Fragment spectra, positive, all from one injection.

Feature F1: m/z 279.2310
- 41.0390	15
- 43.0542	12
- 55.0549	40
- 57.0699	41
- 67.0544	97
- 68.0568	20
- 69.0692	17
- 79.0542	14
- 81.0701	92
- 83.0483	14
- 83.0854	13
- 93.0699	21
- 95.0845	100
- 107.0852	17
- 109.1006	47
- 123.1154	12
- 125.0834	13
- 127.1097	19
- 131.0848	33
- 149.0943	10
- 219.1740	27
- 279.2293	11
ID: Composition C18H31O2+; not identified further. Likely class: Fatty Acyls.
Peaks:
279.2293 C18H31O2+ (precursor)
219.1740 C15H23O+ (C3H8O lost)
131.0848 C10H11+
109.1006 C8H13+
107.0852 C8H11+
95.0845 C7H11+
93.0699 C7H9+
83.0854 C6H11+
83.0483 C5H7O+
81.0701 C6H9+
79.0542 C6H7+
69.0692 C5H9+
67.0544 C5H7+
57.0699 C4H9+
55.0549 C4H7+
43.0542 C3H7+
41.0390 C3H5+

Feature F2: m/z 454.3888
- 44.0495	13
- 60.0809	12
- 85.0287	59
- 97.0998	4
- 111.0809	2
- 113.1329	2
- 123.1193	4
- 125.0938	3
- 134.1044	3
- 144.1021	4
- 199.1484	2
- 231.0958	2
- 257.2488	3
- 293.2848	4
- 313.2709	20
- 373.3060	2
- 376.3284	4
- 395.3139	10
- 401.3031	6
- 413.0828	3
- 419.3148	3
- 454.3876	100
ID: Level 3: CAR 20:1 | C27H51NO4 | [M+H]+.
Peaks:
454.3876 C27H52NO4+ (precursor)
395.3139 C24H43O4+ (C3H9N lost)
144.1021 C7H14NO2+
85.0287 C4H5O2+
60.0809 C3H10N+
44.0495 C2H6N+

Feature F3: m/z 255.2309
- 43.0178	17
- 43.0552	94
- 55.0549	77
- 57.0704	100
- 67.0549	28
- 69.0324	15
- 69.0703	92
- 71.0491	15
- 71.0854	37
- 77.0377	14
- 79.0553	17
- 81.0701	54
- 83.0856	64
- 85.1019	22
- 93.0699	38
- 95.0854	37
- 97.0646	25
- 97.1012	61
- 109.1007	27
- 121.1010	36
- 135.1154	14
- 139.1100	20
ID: Composition C16H31O2+; not identified further. Likely class: Fatty Acyls.
Peaks:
121.1010 C9H13+
109.1007 C8H13+
97.1012 C7H13+
97.0646 C6H9O+
95.0854 C7H11+
93.0699 C7H9+
85.1019 C6H13+
83.0856 C6H11+
81.0701 C6H9+
77.0377 C6H5+
71.0854 C5H11+
71.0491 C4H7O+
69.0703 C5H9+
69.0324 C4H5O+
67.0549 C5H7+
57.0704 C4H9+
55.0549 C4H7+
43.0178 C2H3O+

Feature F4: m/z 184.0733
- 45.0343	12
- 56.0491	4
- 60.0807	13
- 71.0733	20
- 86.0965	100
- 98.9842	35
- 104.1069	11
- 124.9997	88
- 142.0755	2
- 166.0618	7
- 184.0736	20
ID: Composition C5H15NO4P+; not identified further.
Peaks:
184.0736 C5H15NO4P+ (precursor)
166.0618 C5H13NO3P+ (H2O lost)
124.9997 C2H6O4P+ (C3H9N lost)
104.1069 C5H14NO+ (HPO3 lost)
98.9842 H4O4P+ (C5H11N lost)
86.0965 C5H12N+ (H3PO4 lost)
60.0807 C3H10N+
45.0343 C2H5O+

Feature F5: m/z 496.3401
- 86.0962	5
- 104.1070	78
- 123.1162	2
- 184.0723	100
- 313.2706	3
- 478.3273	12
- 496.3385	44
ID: Level 3: LPC 16:0 | C24H50NO7P | [M+H]+.
Peaks:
496.3385 C24H51NO7P+ (precursor)
478.3273 C24H49NO6P+ (H2O lost)
184.0723 C5H15NO4P+
104.1070 C5H14NO+
86.0962 C5H12N+

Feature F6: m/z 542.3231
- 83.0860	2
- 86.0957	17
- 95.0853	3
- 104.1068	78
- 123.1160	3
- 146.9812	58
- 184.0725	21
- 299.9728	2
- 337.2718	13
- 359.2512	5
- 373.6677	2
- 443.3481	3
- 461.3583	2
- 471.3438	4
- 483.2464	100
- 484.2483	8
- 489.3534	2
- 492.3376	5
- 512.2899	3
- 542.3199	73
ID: Ion C26H50NNaO7P+, likely [M+Na]+ of C26H50NO7P; structure open. Likely class: Glycerophospholipids.
Peaks:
542.3199 C26H50NNaO7P+ (precursor)
483.2464 C23H41NaO7P+ (C3H9N lost)
146.9812 C2H5NaO4P+
104.1068 C5H14NO+
86.0957 C5H12N+

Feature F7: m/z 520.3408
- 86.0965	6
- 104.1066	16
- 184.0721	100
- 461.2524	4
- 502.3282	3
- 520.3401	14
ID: Level 3: LPC 18:2 | C26H50NO7P | [M+H]+. Double-bond position and branching are not determined.
Peaks:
520.3401 C26H51NO7P+ (precursor)
184.0721 C5H15NO4P+
104.1066 C5H14NO+
86.0965 C5H12N+

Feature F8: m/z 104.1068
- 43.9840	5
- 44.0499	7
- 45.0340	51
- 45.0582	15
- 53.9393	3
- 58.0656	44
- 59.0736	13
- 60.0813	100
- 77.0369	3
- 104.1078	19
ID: Choline, C5H14NO, [M]+, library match (level 2). SMILES C[N+](C)(C)CCO. (Organic nitrogen compounds > Organonitrogen compounds). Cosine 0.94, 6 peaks.
Peaks:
104.1078 C5H14NO+ (precursor)
60.0813 C3H10N+ protonated trimethylamine
58.0656 C3H8N+ dimethyliminium
45.0340 C2H5O+ (C3H9N lost)
44.0499 C2H6N+ (C3H8O lost)

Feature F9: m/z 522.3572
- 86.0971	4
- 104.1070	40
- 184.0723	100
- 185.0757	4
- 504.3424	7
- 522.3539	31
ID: Lipid: LPC 18:1 (C26H52NO7P, [M+H]+). Double-bond position and branching are not determined.
Peaks:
522.3539 C26H53NO7P+ (precursor)
504.3424 C26H51NO6P+ (H2O lost)
184.0723 C5H15NO4P+
104.1070 C5H14NO+

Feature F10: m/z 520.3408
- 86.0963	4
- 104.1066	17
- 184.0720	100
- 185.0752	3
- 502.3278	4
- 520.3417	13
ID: LPC 18:2, C26H50NO7P, [M+H]+; lysophosphatidylcholine by its class-specific fragments.
Peaks:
520.3417 C26H51NO7P+ (precursor)
184.0720 C5H15NO4P+
104.1066 C5H14NO+

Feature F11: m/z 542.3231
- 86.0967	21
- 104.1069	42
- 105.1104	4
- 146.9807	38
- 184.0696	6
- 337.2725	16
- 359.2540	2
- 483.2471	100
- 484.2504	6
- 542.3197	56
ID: Ion C26H50NNaO7P+, likely [M+Na]+ of C26H50NO7P; structure open. Likely class: Glycerophospholipids.
Peaks:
542.3197 C26H50NNaO7P+ (precursor)
483.2471 C23H41NaO7P+ (C3H9N lost)
337.2725 C21H37O3+
146.9807 C2H5NaO4P+
104.1069 C5H14NO+
86.0967 C5H12N+

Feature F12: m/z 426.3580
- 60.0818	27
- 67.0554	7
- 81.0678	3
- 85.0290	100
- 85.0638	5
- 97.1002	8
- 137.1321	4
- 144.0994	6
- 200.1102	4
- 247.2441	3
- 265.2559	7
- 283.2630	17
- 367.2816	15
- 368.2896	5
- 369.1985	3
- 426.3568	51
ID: [M+H]+ of CAR 18:1, C25H47NO4 (rule-based lipid annotation).
Peaks:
426.3568 C25H48NO4+ (precursor)
283.2630 C18H35O2+
97.1002 C7H13+
85.0638 C5H9O+
85.0290 C4H5O2+

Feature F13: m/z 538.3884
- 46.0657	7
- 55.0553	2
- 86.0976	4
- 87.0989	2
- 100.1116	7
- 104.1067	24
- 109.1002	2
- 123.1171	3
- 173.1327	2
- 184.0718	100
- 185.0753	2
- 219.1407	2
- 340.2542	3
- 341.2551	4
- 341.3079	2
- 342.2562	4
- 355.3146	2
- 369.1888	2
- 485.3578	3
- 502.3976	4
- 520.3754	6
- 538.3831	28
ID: Lipid: LPC 19:0 (C27H56NO7P, [M+H]+).
Peaks:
538.3831 C27H57NO7P+ (precursor)
520.3754 C27H55NO6P+ (H2O lost)
184.0718 C9H12O4+•
104.1067 C5H14NO+
100.1116 C6H14N+
46.0657 C2H8N+

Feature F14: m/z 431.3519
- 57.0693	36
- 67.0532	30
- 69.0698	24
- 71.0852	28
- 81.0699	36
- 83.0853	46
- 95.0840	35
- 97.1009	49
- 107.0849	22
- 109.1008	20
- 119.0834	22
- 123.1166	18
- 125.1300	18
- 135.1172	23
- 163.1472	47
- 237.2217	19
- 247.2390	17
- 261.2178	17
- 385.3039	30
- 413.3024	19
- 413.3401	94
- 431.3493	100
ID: Ion formula probably C28H47O3+.
Peaks:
431.3493 C28H47O3+ (precursor)
413.3401 C28H45O2+ (H2O lost)
237.2217 C16H29O+
163.1472 C12H19+
135.1172 C10H15+
123.1166 C9H15+
109.1008 C8H13+
107.0849 C8H11+
97.1009 C7H13+
83.0853 C6H11+
81.0699 C6H9+
71.0852 C5H11+
69.0698 C5H9+
67.0532 C5H7+
57.0693 C4H9+

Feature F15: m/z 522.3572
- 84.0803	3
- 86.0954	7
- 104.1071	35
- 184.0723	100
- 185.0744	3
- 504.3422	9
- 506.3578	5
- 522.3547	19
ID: LPC 18:1, C26H52NO7P, [M+H]+; lysophosphatidylcholine by its class-specific fragments. The chain is known only by its carbons and double bonds.
Peaks:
522.3547 C26H53NO7P+ (precursor)
504.3422 C26H51NO6P+ (H2O lost)
184.0723 C5H15NO4P+
104.1071 C5H14NO+
86.0954 C5H12N+

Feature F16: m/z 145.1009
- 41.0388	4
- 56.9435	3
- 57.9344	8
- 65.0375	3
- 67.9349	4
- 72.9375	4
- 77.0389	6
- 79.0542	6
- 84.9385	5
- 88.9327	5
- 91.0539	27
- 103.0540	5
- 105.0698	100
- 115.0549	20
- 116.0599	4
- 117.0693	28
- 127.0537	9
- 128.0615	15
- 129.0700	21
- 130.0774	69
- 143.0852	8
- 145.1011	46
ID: Composition C11H13+; not identified further.
Peaks:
145.1011 C11H13+ (precursor)
130.0774 C10H10+•
129.0700 C10H9+ (CH4 lost)
117.0693 C9H9+ (C2H4 lost)
115.0549 C9H7+ (C2H6 lost)
105.0698 C8H9+ (C3H4 lost)
103.0540 C8H7+ (C3H6 lost)
91.0539 C7H7+ (C4H6 lost)
79.0542 C6H7+ (C5H6 lost)
77.0389 C6H5+ (C5H8 lost)

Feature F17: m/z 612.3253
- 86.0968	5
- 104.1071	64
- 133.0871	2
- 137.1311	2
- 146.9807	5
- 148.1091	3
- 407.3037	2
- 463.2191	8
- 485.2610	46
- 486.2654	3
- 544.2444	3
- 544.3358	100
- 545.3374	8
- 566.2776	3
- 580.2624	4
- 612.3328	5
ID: Unassigned.

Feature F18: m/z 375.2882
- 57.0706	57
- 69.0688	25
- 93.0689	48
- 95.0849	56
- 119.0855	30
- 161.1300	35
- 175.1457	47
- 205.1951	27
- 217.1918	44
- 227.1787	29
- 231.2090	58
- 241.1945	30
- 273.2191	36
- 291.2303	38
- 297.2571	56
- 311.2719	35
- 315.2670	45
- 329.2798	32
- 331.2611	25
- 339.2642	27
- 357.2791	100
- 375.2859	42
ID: Composition C24H39O3+; not identified further.
Peaks:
375.2859 C24H39O3+ (precursor)
357.2791 C24H37O2+ (H2O lost)
331.2611 C22H35O2+ (C2H4O lost)
315.2670 C22H35O+ (C2H4O2 lost)
311.2719 C23H35+ (CH2O2 + H2O lost)
297.2571 C22H33+ (C2H6O3 lost)
291.2303 C19H31O2+ (C5H8O lost)
241.1945 C18H25+
227.1787 C17H23+
205.1951 C15H25+
119.0855 C9H11+
95.0849 C7H11+
93.0689 C7H9+
69.0688 C5H9+
57.0706 C4H9+

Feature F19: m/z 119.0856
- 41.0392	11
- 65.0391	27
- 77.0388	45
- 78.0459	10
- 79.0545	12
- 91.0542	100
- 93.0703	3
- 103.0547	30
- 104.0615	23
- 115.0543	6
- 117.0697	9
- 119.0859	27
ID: Composition C9H11+; not identified further. Likely class: Benzene and substituted derivatives.
Peaks:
119.0859 C9H11+ (precursor)
104.0615 C8H8+•
103.0547 C8H7+ (CH4 lost)
91.0542 C7H7+ (C2H4 lost)
79.0545 C6H7+ (C3H4 lost)
78.0459 C6H6+•
77.0388 C6H5+ (C3H6 lost)
65.0391 C5H5+ (C4H6 lost)
41.0392 C3H5+ (C6H6 lost)

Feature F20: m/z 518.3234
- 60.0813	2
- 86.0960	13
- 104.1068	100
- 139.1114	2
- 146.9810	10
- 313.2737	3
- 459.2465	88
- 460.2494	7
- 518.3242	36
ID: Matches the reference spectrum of LPC 16:0: C24H50NO7P, ion [M+Na]+. Compound class: lysophosphatidylcholine. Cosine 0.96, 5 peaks.
Peaks:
518.3242 C24H50NNaO7P+ (precursor)
459.2465 C21H41NaO7P+ (C3H9N lost)
313.2737 C19H37O3+
146.9810 C2H5NaO4P+
104.1068 C5H14NO+
86.0960 C5H12N+

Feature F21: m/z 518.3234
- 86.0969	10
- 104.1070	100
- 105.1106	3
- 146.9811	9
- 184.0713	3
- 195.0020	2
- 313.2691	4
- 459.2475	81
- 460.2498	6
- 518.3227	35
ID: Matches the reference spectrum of LPC 16:0: C24H50NO7P, ion [M+Na]+. Class: lysophosphatidylcholine. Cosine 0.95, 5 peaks.
Peaks:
518.3227 C24H50NNaO7P+ (precursor)
459.2475 C21H41NaO7P+ (C3H9N lost)
146.9811 C2H5NaO4P+
104.1070 C5H14NO+
86.0969 C5H12N+

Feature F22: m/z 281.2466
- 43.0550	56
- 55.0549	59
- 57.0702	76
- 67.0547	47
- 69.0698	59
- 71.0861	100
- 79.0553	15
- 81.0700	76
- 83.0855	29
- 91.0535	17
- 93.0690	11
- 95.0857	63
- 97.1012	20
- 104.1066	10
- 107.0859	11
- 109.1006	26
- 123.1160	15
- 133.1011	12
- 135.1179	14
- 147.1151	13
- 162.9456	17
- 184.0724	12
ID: Composition C18H33O2+; not identified further. Likely class: Fatty Acyls.
Peaks:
133.1011 C10H13+
123.1160 C9H15+
109.1006 C8H13+
107.0859 C8H11+
97.1012 C7H13+
95.0857 C7H11+
93.0690 C7H9+
91.0535 C7H7+
83.0855 C6H11+
81.0700 C6H9+
71.0861 C5H11+
69.0698 C5H9+
67.0547 C5H7+
57.0702 C4H9+
55.0549 C4H7+
43.0550 C3H7+

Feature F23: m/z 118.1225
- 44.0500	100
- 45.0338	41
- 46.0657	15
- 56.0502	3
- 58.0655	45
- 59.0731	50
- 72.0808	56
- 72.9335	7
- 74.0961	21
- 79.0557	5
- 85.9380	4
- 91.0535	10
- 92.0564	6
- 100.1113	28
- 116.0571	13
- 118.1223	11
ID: Formula C6H15NO, ion [M+H]+. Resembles N,N-Diethylethanolamine (CCN(CC)CCO) but not peak for peak; possibly an isomer. (Organonitrogen compounds). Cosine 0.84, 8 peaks.
Peaks:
118.1223 C6H16NO+ (precursor)
100.1113 C6H14N+ (H2O lost)
74.0961 C4H12N+ (C2H4O lost)
72.0808 C4H10N+ (C2H6O lost)
58.0655 C3H8N+ (C3H8O lost)
56.0502 C3H6N+ (C3H10O lost)
46.0657 C2H8N+ (C4H8O lost)
45.0338 C2H5O+ (C4H11N lost)
44.0500 C2H6N+ (C4H10O lost)

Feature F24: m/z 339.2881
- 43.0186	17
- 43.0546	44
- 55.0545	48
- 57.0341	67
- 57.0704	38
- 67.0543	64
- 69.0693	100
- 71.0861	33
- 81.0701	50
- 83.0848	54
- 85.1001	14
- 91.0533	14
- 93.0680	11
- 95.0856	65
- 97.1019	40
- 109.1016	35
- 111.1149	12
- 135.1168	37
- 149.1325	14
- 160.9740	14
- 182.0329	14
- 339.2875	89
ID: Composition C21H39O3+; not identified further. Likely class: Glycerolipids.
Peaks:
339.2875 C21H39O3+ (precursor)
149.1325 C11H17+
135.1168 C10H15+
109.1016 C8H13+
97.1019 C7H13+
95.0856 C7H11+
91.0533 C7H7+
85.1001 C6H13+
83.0848 C6H11+
81.0701 C6H9+
71.0861 C5H11+
69.0693 C5H9+
67.0543 C5H7+
57.0704 C4H9+
57.0341 C3H5O+
55.0545 C4H7+
43.0546 C3H7+
43.0186 C2H3O+

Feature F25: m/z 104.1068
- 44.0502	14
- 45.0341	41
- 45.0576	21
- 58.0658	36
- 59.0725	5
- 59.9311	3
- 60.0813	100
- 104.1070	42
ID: Composition C5H14NO+; not identified further. Likely class: Organonitrogen compounds.
Peaks:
104.1070 C5H14NO+ (precursor)
60.0813 C3H10N+ (C2H4O lost)
58.0658 C3H8N+ (C2H6O lost)
45.0341 C2H5O+ (C3H9N lost)
44.0502 C2H6N+ (C3H8O lost)

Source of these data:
Organism: Homo sapiens
Mass spectrometer: 6545 Q-TOF LC/MS
Study: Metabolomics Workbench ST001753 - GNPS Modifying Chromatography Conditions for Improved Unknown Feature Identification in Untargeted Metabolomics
